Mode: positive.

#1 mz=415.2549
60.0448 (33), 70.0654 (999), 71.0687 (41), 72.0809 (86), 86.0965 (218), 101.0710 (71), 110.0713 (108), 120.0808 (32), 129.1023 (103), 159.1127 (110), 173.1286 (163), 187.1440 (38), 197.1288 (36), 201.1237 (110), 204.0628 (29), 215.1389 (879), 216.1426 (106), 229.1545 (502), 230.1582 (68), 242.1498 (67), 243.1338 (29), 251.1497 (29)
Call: C19H35N4O6+; most likely C19H34N4O6 as [M+H]+. No structure assigned. Retention 2.4 min.
Fragment ions: 242.1498: C11H20N3O3+ (C8H15NO3 lost); 229.1545: C11H21N2O3+ (C8H14N2O3 lost); 215.1389: C10H19N2O3+; 201.1237: C9H17N2O3+; 173.1286: C8H17N2O2+; 159.1127: C7H15N2O2+; 129.1023: C6H13N2O+; 110.0713: C5H8N3+; 101.0710: C4H9N2O+; 86.0965: C5H12N+; 72.0809: C4H10N+; 70.0654: C4H8N+
Possible structures for C19H34N4O6 [M+H]+ (probability): CCC(C)C(NC(=O)C1CCCN1C(=O)C(NC(=O)C(N)CO)C(C)C)C(=O)O (11%); not listed (89%)

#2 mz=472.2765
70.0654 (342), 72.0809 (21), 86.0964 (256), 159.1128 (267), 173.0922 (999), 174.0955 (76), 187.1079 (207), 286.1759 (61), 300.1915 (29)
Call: C21H38N5O7+; most likely C21H37N5O7 as [M+H]+. No structure assigned. Retention 2.4 min.
Fragment ions: 286.1759: C13H24N3O4+ (C8H14N2O3 lost); 187.1079: C8H15N2O3+; 173.0922: C7H13N2O3+; 159.1128: C7H15N2O2+; 86.0964: C5H12N+; 70.0654: C4H8N+

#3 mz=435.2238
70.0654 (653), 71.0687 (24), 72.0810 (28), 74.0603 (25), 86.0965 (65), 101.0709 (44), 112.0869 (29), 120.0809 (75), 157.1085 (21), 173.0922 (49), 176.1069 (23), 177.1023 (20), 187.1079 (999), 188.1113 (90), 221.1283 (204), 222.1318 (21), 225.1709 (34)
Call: C21H31N4O6+; most likely C21H30N4O6 as [M+H]+. No structure assigned. Class: Polypeptides. Retention 2.3 min.
Fragment ions: 221.1283: C12H17N2O2+; 187.1079: C8H15N2O3+; 173.0922: C7H13N2O3+; 120.0809: C8H10N+; 101.0709: C4H9N2O+; 86.0965: C5H12N+; 70.0654: C4H8N+
Possible structures for C21H30N4O6 [M+H]+ (probability): CC(NC(=O)C1CCCN1C(=O)C(Cc1ccccc1)NC(=O)C(N)C(C)O)C(=O)O (in silico) (11%); CC(NC(=O)C1CCCN1C(=O)C(NC(=O)C(N)Cc1ccccc1)C(C)O)C(=O)O (in silico) (5%); not listed (84%)

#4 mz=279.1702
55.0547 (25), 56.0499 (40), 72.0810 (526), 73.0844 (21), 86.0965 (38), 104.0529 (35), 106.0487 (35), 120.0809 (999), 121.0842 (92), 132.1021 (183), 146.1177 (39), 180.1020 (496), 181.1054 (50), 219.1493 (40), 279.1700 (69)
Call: The ion is C15H23N2O3+. Class: Carboxylic acids and derivatives. Retention 2.8 min.
Fragment ions: 279.1700: C15H23N2O3+ precursor; 180.1020: C10H14NO2+ (C5H9NO lost); 132.1021: C6H14NO2+ (C9H9NO lost); 120.0809: C8H10N+ (C7H13NO3 lost); 72.0810: C4H10N+

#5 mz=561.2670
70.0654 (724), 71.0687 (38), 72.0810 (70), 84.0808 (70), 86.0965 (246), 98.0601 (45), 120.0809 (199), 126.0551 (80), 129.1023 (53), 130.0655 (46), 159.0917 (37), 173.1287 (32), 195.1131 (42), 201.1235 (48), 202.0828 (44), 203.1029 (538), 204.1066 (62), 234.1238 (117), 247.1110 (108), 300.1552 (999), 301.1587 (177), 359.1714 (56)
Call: C26H37N6O8+; most likely C26H36N6O8 as [M+H]+. No structure assigned. Class: Polypeptides. Retention 2.6 min.
Fragment ions: 300.1552: C13H22N3O5+; 234.1238: C12H16N3O2+; 203.1029: C8H15N2O4+; 202.0828: C7H12N3O4+; 201.1235: C9H17N2O3+; 195.1131: C10H15N2O2+; 130.0655: C9H8N+; 129.1023: C6H13N2O+; 126.0551: C6H8NO2+; 120.0809: C8H10N+; 98.0601: C5H8NO+; 86.0965: C5H12N+; 84.0808: C5H10N+; 72.0810: C4H10N+; 70.0654: C4H8N+
Possible structures for C26H36N6O8 [M+H]+ (probability): NC(=O)CC(N)C(=O)NC(Cc1ccccc1)C(=O)N1CCCC1C(=O)N1CCCC1C(=O)NC(CO)C(=O)O (in silico) (22%); not listed (78%)

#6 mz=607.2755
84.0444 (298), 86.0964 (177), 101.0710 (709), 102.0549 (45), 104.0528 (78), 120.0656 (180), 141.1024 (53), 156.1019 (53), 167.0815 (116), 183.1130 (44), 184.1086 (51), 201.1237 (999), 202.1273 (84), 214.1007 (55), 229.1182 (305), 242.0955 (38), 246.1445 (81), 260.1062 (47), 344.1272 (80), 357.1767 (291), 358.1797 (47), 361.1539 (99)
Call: C24H43N6O10S+; most likely C24H42N6O10S as [M+H]+. No structure assigned. Class: Carboxylic acids and derivatives. Retention 2.2 min.
Fragment ions: 344.1272: C14H22N3O5S+; 246.1445: C10H20N3O4+; 229.1182: C10H17N2O4+; 214.1007: C9H16N3OS+; 201.1237: C9H17N2O3+; 184.1086: C8H14N3O2+; 183.1130: C9H15N2O2+; 167.0815: C8H11N2O2+; 156.1019: C8H14NO2+; 141.1024: C7H13N2O+; 120.0656: C4H10NO3+; 104.0528: C4H10NS+; 102.0549: C4H8NO2+; 101.0710: C4H9N2O+; 86.0964: C5H12N+; 84.0444: C4H6NO+

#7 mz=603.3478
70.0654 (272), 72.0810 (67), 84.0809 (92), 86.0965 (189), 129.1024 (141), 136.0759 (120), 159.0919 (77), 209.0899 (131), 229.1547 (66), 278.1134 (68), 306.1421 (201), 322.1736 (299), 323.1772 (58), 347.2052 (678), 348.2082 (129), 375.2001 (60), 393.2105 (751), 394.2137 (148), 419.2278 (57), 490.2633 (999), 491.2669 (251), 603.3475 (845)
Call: C28H48N6NaO7+; most likely C28H48N6O7 as [M+Na]+. No structure assigned. Class: Polypeptides. Retention 2.8 min.
Fragment ions: 603.3475: C28H48N6NaO7+ precursor; 490.2633: C22H37N5NaO6+ (C6H11NO lost); 322.1736: C14H25N3NaO4+; 306.1421: C13H21N3NaO4+; 278.1134: C13H16N3O4+; 229.1547: C11H21N2O3+; 209.0899: C8H14N2NaO3+; 159.0919: C10H11N2+; 136.0759: C8H10NO+; 129.1024: C6H13N2O+; 86.0965: C5H12N+; 84.0809: C5H10N+; 72.0810: C4H10N+; 70.0654: C4H8N+

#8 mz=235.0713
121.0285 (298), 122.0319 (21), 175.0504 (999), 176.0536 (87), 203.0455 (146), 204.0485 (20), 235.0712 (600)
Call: C11H11N2O4+; most likely C11H10N2O4 as [M+H]+. No structure assigned. Retention 2.6 min.
Fragment ions: 235.0712: C11H11N2O4+ precursor; 203.0455: C10H7N2O3+ (CH4O lost); 175.0504: C9H7N2O2+ (C2H4O2 lost); 121.0285: C7H5O2+ (C4H6N2O2 lost)

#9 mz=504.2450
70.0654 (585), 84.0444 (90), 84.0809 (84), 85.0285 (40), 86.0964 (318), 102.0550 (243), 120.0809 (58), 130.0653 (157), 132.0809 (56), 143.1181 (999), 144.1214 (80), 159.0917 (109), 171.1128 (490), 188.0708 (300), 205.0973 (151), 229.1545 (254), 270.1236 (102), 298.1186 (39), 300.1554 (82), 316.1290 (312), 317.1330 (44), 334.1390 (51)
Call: C24H34N5O7+; most likely C24H33N5O7 as [M+H]+. No structure assigned. Class: Polypeptides. Retention 2.9 min.
Fragment ions: 334.1390: C16H20N3O5+ (C8H14N2O2 lost); 316.1290: C16H18N3O4+ (C8H16N2O3 lost); 300.1554: C13H22N3O5+; 270.1236: C15H16N3O2+; 229.1545: C11H21N2O3+; 205.0973: C11H13N2O2+; 188.0708: C11H10NO2+; 171.1128: C8H15N2O2+; 159.0917: C10H11N2+; 143.1181: C7H15N2O+; 132.0809: C9H10N+; 130.0653: C9H8N+; 120.0809: C8H10N+; 102.0550: C4H8NO2+; 86.0964: C5H12N+; 84.0809: C5H10N+; 84.0444: C4H6NO+; 70.0654: C4H8N+
Possible structures for C24H33N5O7 [M+H]+ (probability): CC(C)CC(NC(=O)CN)C(=O)NC(CCC(=O)O)C(=O)NC(Cc1c[nH]c2ccccc12)C(=O)O (in silico) (6%); CCC(C)C(NC(=O)CN)C(=O)NC(CCC(=O)O)C(=O)NC(Cc1c[nH]c2ccccc12)C(=O)O (in silico) (4%); not listed (90%)

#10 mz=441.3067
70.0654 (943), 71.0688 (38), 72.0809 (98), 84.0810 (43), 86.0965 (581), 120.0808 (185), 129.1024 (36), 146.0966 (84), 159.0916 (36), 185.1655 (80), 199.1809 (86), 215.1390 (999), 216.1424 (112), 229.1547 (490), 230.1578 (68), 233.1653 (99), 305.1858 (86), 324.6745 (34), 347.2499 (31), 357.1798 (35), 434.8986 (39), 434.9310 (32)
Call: C22H41N4O5+; most likely C22H40N4O5 as [M+H]+. No structure assigned. Class: Polypeptides. Retention 2.8 min.
Fragment ions: 233.1653: C14H21N2O+; 229.1547: C11H21N2O3+; 215.1390: C10H19N2O3+; 199.1809: C11H23N2O+; 185.1655: C10H21N2O+; 146.0966: C10H12N+; 120.0808: C8H10N+; 86.0965: C5H12N+; 84.0810: C5H10N+; 72.0809: C4H10N+; 70.0654: C4H8N+
Possible structures for C22H40N4O5 [M+H]+ (probability): CCC(C)C(NC(=O)C(N)CC(C)C)C(=O)N1CCCC1C(=O)NC(C(=O)O)C(C)C (in silico) (4%); CC(C)CC(N)C(=O)NC(CC(C)C)C(=O)N1CCCC1C(=O)NC(C(=O)O)C(C)C (in silico) (3%); CCC(C)C(N)C(=O)NC(C(=O)N1CCCC1C(=O)NC(C(=O)O)C(C)C)C(C)CC (in silico) (3%); not listed (90%)

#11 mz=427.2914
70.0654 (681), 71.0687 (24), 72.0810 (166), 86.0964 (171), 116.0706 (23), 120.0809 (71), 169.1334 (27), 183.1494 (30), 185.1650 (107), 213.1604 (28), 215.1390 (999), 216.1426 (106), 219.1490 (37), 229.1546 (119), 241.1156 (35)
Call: C21H39N4O5+; most likely C21H38N4O5 as [M+H]+. No structure assigned. Class: Polypeptides. Retention 2.6 min.
Fragment ions: 229.1546: C11H21N2O3+ (C10H18N2O2 lost); 215.1390: C10H19N2O3+; 185.1650: C10H21N2O+; 120.0809: C8H10N+; 86.0964: C5H12N+; 72.0810: C4H10N+; 70.0654: C4H8N+
Possible structures for C21H38N4O5 [M+H]+ (probability): CC(C)CC(NC(=O)C(N)C(C)C)C(=O)N1CCCC1C(=O)NC(C(=O)O)C(C)C (15%); CCC(C)C(NC(=O)C(N)C(C)C)C(=O)N1CCCC1C(=O)NC(C(=O)O)C(C)C (in silico) (7%); not listed (78%)

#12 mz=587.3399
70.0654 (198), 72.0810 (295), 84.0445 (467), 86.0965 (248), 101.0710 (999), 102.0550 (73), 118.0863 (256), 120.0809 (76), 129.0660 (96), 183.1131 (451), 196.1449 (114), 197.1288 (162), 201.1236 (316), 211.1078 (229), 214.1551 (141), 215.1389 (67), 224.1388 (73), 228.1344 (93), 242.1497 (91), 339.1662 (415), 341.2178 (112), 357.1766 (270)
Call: C26H47N6O9+; most likely C26H46N6O9 as [M+H]+. No structure assigned. Class: Carboxylic acids and derivatives. Retention 2.7 min.
Fragment ions: 357.1766: C15H25N4O6+; 242.1497: C11H20N3O3+; 228.1344: C10H18N3O3+; 224.1388: C11H18N3O2+; 215.1389: C10H19N2O3+; 214.1551: C10H20N3O2+; 211.1078: C10H15N2O3+; 201.1236: C9H17N2O3+; 197.1288: C10H17N2O2+; 196.1449: C10H18N3O+; 183.1131: C9H15N2O2+; 129.0660: C5H9N2O2+; 120.0809: C8H10N+; 118.0863: C5H12NO2+; 102.0550: C4H8NO2+; 101.0710: C4H9N2O+; 86.0965: C5H12N+; 84.0445: C4H6NO+; 72.0810: C4H10N+; 70.0654: C4H8N+

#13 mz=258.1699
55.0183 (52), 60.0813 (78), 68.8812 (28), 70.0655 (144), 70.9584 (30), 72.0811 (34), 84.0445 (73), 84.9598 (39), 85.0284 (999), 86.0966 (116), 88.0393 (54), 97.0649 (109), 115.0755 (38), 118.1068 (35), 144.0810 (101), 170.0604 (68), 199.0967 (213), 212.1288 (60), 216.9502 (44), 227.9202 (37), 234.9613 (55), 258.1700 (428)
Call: [M+H]+ of CAR 6:1, C13H23NO4 (rule-based lipid annotation). Retention 2.2 min.
Fragment ions: 258.1700: C13H24NO4+ precursor; 212.1288: C11H18NO3+ (C2H6O lost); 199.0967: C10H15O4+ (C3H9N lost); 144.0810: C10H10N+ (C3H14O4 lost); 97.0649: C6H9O+ (C7H15NO3 lost); 88.0393: C3H6NO2+ (C10H18O2 lost); 86.0966: C5H12N+ (C8H12O4 lost); 85.0284: C4H5O2+ (C9H19NO2 lost); 84.0445: C4H6NO+ (C9H18O3 lost); 70.0655: C4H8N+ (C9H16O4 lost); 60.0813: C3H10N+ (C10H14O4 lost); 55.0183: C3H3O+

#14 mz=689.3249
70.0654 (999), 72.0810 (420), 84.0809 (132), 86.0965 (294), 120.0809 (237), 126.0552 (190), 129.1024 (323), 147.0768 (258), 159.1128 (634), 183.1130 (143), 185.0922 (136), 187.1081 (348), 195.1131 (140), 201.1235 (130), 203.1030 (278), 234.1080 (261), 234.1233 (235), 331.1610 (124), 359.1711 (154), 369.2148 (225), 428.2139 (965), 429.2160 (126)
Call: C31H45N8O10+; most likely C31H44N8O10 as [M+H]+. No structure assigned. Retention 2.5 min.
Fragment ions: 428.2139: C18H30N5O7+; 369.2148: C18H25N8O+; 234.1233: C12H16N3O2+; 234.1080: C8H16N3O5+; 203.1030: C8H15N2O4+; 201.1235: C9H17N2O3+; 195.1131: C10H15N2O2+; 187.1081: C8H15N2O3+; 185.0922: C8H13N2O3+; 183.1130: C9H15N2O2+; 159.1128: C7H15N2O2+; 147.0768: C5H11N2O3+; 129.1024: C6H13N2O+; 126.0552: C6H8NO2+; 120.0809: C8H10N+; 86.0965: C5H12N+; 84.0809: C5H10N+; 72.0810: C4H10N+; 70.0654: C4H8N+

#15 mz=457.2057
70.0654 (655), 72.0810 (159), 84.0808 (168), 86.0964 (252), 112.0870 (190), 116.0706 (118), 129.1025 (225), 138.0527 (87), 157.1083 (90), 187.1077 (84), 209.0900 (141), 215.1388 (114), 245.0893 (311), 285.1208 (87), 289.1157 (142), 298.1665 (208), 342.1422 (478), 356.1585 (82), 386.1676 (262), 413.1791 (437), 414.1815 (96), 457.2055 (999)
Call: C21H30N4NaO6+; most likely C21H30N4O6 as [M+Na]+. No structure assigned. Retention 2.2 min.
Fragment ions: 457.2055: C21H30N4NaO6+ precursor; 413.1791: C19H26N4NaO5+ (C2H4O lost); 356.1585: C17H23N3NaO4+ (C4H7NO2 lost); 342.1422: C16H21N3NaO4+ (C5H9NO2 lost); 289.1157: C13H18N2NaO4+ (C8H12N2O2 lost); 285.1208: C14H18N2NaO3+ (C7H12N2O3 lost); 245.0893: C11H14N2NaO3+; 215.1388: C10H19N2O3+; 209.0900: C8H14N2NaO3+; 187.1077: C8H15N2O3+; 157.1083: C6H13N4O+; 138.0527: C5H9NNaO2+; 129.1025: C6H13N2O+; 116.0706: C5H10NO2+; 112.0870: C5H10N3+; 86.0964: C5H12N+; 84.0808: C5H10N+; 72.0810: C4H10N+; 70.0654: C4H8N+
Possible structures for C21H30N4O6 [M+Na]+ (probability): CC(NC(=O)C1CCCN1C(=O)C(Cc1ccccc1)NC(=O)C(N)C(C)O)C(=O)O (in silico) (15%); not listed (85%)

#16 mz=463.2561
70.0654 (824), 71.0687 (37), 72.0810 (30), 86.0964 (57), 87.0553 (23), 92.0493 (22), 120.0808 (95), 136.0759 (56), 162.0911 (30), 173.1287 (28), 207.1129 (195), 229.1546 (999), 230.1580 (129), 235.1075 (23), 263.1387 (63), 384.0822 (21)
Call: C23H35N4O6+; most likely C23H34N4O6 as [M+H]+. No structure assigned. Retention 2.9 min.
Fragment ions: 263.1387: C14H19N2O3+; 229.1546: C11H21N2O3+; 207.1129: C11H15N2O2+; 136.0759: C8H10NO+; 120.0808: C8H10N+; 86.0964: C5H12N+; 70.0654: C4H8N+
Possible structures for C23H34N4O6 [M+H]+ (probability): CC(C)CC(NC(=O)C1CCCN1C(=O)C(Cc1ccccc1)NC(=O)C(N)CO)C(=O)O (in silico) (6%); CCC(C)C(NC(=O)C1CCCN1C(=O)C(Cc1ccccc1)NC(=O)C(N)CO)C(=O)O (in silico) (5%); not listed (89%)

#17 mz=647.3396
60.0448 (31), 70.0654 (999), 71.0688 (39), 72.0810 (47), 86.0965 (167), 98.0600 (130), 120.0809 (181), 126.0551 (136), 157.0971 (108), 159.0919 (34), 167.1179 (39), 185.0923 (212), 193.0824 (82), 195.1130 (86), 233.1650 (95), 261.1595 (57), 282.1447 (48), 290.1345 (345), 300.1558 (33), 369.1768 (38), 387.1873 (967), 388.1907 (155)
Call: C31H47N6O9+; most likely C31H46N6O9 as [M+H]+. No structure assigned. Class: Polypeptides. Retention 2.4 min.
Fragment ions: 387.1873: C16H27N4O7+; 290.1345: C11H20N3O6+; 282.1447: C13H20N3O4+; 261.1595: C15H21N2O2+; 233.1650: C14H21N2O+; 195.1130: C10H15N2O2+; 193.0824: C6H13N2O5+; 185.0923: C8H13N2O3+; 157.0971: C7H13N2O2+; 126.0551: C6H8NO2+; 120.0809: C8H10N+; 98.0600: C5H8NO+; 86.0965: C5H12N+; 72.0810: C4H10N+; 70.0654: C4H8N+

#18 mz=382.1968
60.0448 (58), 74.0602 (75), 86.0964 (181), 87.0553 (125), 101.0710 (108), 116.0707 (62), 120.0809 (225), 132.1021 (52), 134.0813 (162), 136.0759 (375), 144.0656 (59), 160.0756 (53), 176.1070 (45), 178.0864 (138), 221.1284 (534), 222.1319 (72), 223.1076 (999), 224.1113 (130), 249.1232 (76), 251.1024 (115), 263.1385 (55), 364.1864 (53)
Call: C18H28N3O6+; most likely C18H27N3O6 as [M+H]+. No structure assigned. Retention 2.3 min.
Fragment ions: 364.1864: C18H26N3O5+ (H2O lost); 263.1385: C14H19N2O3+ (C4H9NO3 lost); 251.1024: C12H15N2O4+ (C6H13NO2 lost); 249.1232: C13H17N2O3+ (C5H11NO3 lost); 223.1076: C11H15N2O3+ (C7H13NO3 lost); 221.1284: C12H17N2O2+ (C6H11NO4 lost); 178.0864: C10H12NO2+; 176.1070: C11H14NO+; 160.0756: C10H10NO+; 144.0656: C6H10NO3+; 136.0759: C8H10NO+; 134.0813: C5H12NO3+; 132.1021: C6H14NO2+; 120.0809: C8H10N+; 116.0707: C5H10NO2+; 101.0710: C4H9N2O+; 87.0553: C3H7N2O+; 86.0964: C5H12N+; 74.0602: C3H8NO+; 60.0448: C2H6NO+

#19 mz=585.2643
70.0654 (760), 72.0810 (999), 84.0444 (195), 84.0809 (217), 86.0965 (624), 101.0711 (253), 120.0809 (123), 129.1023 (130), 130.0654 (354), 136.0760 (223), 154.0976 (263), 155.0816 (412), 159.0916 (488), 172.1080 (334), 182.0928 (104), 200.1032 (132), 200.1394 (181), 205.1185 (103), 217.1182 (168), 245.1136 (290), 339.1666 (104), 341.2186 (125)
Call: C26H38N6NaO8+; most likely C26H38N6O8 as [M+Na]+. No structure assigned. This ion alone may not settle the call. Retention 2.7 min.
Fragment ions: 341.2186: C16H29N4O4+; 339.1666: C15H23N4O5+; 245.1136: C10H17N2O5+; 205.1185: C8H17N2O4+; 200.1394: C9H18N3O2+; 200.1032: C8H14N3O3+; 182.0928: C8H12N3O2+; 172.1080: C7H14N3O2+; 159.0916: C10H11N2+; 155.0816: C7H11N2O2+; 154.0976: C7H12N3O+; 136.0760: C8H10NO+; 130.0654: C9H8N+; 129.1023: C6H13N2O+; 120.0809: C8H10N+; 101.0711: C4H9N2O+; 86.0965: C5H12N+; 84.0809: C5H10N+; 84.0444: C4H6NO+; 72.0810: C4H10N+; 70.0654: C4H8N+

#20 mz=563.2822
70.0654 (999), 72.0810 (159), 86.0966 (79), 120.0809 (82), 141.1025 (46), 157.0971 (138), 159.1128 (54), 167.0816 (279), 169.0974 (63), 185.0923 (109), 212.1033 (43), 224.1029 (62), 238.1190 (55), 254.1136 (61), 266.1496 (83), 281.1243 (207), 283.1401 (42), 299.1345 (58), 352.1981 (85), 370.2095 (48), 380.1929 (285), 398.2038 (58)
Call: C26H39N6O8+; most likely C26H38N6O8 as [M+H]+. No structure assigned. Retention 2.7 min.
Fragment ions: 398.2038: C17H28N5O6+ (C9H11NO2 lost); 380.1929: C17H26N5O5+ (C9H13NO3 lost); 370.2095: C16H28N5O5+ (C10H11NO3 lost); 352.1981: C16H26N5O4+; 299.1345: C12H19N4O5+; 283.1401: C12H19N4O4+; 266.1496: C13H20N3O3+; 254.1136: C11H16N3O4+; 238.1190: C11H16N3O3+; 224.1029: C10H14N3O3+; 212.1033: C9H14N3O3+; 185.0923: C8H13N2O3+; 169.0974: C8H13N2O2+; 167.0816: C8H11N2O2+; 159.1128: C7H15N2O2+; 157.0971: C7H13N2O2+; 141.1025: C7H13N2O+; 120.0809: C8H10N+; 86.0966: C5H12N+; 72.0810: C4H10N+; 70.0654: C4H8N+

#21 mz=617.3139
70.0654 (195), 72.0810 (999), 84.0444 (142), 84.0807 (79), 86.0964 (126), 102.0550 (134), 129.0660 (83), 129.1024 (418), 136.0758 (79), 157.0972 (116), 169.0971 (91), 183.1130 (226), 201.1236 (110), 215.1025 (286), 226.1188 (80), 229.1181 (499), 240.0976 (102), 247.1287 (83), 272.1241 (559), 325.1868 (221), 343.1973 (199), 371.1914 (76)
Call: C26H45N6O11+; most likely C26H44N6O11 as [M+H]+. No structure assigned. Class: Polypeptides. Retention 2.5 min.
Fragment ions: 371.1914: C15H31O10+; 272.1241: C11H18N3O5+; 247.1287: C10H19N2O5+; 240.0976: C10H14N3O4+; 229.1181: C10H17N2O4+; 226.1188: C10H16N3O3+; 215.1025: C9H15N2O4+; 201.1236: C9H17N2O3+; 183.1130: C9H15N2O2+; 169.0971: C8H13N2O2+; 157.0972: C7H13N2O2+; 136.0758: C8H10NO+; 129.1024: C6H13N2O+; 129.0660: C5H9N2O2+; 102.0550: C4H8NO2+; 86.0964: C5H12N+; 84.0807: C5H10N+; 84.0444: C4H6NO+; 72.0810: C4H10N+; 70.0654: C4H8N+

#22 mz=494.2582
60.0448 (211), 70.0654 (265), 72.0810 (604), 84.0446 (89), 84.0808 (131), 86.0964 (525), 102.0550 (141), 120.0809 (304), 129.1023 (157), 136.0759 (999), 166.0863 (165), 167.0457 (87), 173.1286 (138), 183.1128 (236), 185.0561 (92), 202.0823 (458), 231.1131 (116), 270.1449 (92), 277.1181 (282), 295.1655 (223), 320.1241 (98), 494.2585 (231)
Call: C21H37N5NaO7+; most likely C21H37N5O7 as [M+Na]+. No structure assigned. This ion alone may not settle the call. Retention 2.4 min.
Fragment ions: 494.2585: C21H37N5NaO7+ precursor; 295.1655: C15H23N2O4+ (C6H14N3NaO3 lost); 277.1181: C14H17N2O4+; 270.1449: C12H20N3O4+; 231.1131: C13H15N2O2+; 202.0823: C7H12N3O4+; 185.0561: C7H9N2O4+; 183.1128: C9H15N2O2+; 173.1286: C8H17N2O2+; 167.0457: C7H7N2O3+; 166.0863: C9H12NO2+; 136.0759: C8H10NO+; 129.1023: C6H13N2O+; 120.0809: C8H10N+; 102.0550: C4H8NO2+; 86.0964: C5H12N+; 84.0808: C5H10N+; 84.0446: C4H6NO+; 72.0810: C4H10N+; 70.0654: C4H8N+; 60.0448: C2H6NO+

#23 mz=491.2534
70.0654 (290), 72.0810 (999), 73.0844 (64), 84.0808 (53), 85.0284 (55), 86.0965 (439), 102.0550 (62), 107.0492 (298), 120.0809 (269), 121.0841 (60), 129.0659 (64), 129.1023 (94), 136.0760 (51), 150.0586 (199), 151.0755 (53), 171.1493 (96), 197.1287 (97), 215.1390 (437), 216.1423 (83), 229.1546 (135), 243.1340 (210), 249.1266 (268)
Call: C21H39N4O7S+; most likely C21H38N4O7S as [M+H]+. No structure assigned. Retention 2.6 min.
Fragment ions: 243.1340: C11H19N2O4+; 229.1546: C11H21N2O3+; 215.1390: C10H19N2O3+; 197.1287: C10H17N2O2+; 171.1493: C9H19N2O+; 151.0755: C9H11O2+; 150.0586: C5H12NO2S+; 136.0760: C8H10NO+; 129.1023: C6H13N2O+; 129.0659: C5H9N2O2+; 120.0809: C8H10N+; 107.0492: C7H7O+; 102.0550: C4H8NO2+; 86.0965: C5H12N+; 85.0284: C4H5O2+; 84.0808: C5H10N+; 72.0810: C4H10N+; 70.0654: C4H8N+
Possible structures for C21H38N4O7S [M+H]+ (probability): CSCCC(NC(=O)C(NC(=O)C(CCC(=O)O)NC(=O)C(N)CC(C)C)C(C)C)C(=O)O (in silico) (15%); CCC(C)C(N)C(=O)NC(CCC(=O)O)C(=O)NC(C(=O)NC(CCSC)C(=O)O)C(C)C (in silico) (3%); not listed (82%)

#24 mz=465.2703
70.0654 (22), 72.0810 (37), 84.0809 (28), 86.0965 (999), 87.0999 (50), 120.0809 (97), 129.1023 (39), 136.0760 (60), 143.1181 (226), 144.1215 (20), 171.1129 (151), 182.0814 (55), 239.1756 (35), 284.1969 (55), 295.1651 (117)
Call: C23H37N4O6+; most likely C23H36N4O6 as [M+H]+. No structure assigned. Class: Polypeptides. Retention 2.8 min.
Fragment ions: 295.1651: C15H23N2O4+ (C8H14N2O2 lost); 284.1969: C14H26N3O3+ (C9H11NO3 lost); 182.0814: C9H12NO3+; 171.1129: C8H15N2O2+; 143.1181: C7H15N2O+; 136.0760: C8H10NO+; 120.0809: C8H10N+; 86.0965: C5H12N+

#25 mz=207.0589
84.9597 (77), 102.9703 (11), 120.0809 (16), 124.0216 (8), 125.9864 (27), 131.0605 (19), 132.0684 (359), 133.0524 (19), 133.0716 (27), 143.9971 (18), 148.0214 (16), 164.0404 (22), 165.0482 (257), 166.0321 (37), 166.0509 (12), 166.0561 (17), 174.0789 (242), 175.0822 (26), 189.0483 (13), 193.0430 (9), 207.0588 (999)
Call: C10H11N2OS+; most likely C10H10N2OS as [M+H]+. No structure assigned. Class: Indoles and derivatives. Retention 2.4 min.
Fragment ions: 207.0588: C10H11N2OS+ precursor; 174.0789: C10H10N2O+•; 166.0321: C8H8NOS+ (C2H3N lost); 165.0482: C8H9N2S+ (C2H2O lost); 148.0214: C8H6NS+ (C2H5NO lost); 132.0684: C8H8N2+•; 131.0605: C8H7N2+ (C2H4OS lost); 120.0809: C8H10N+ (C2HNOS lost)

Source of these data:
Species: Homo sapiens
Instrument: Q Exactive
Preparation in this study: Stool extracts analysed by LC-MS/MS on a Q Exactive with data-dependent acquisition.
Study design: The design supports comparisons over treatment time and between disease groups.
Time: week 0
Clinical group: Crohn's disease
Material: feces
Title: Untargeted Metabolomics Samples UCSD
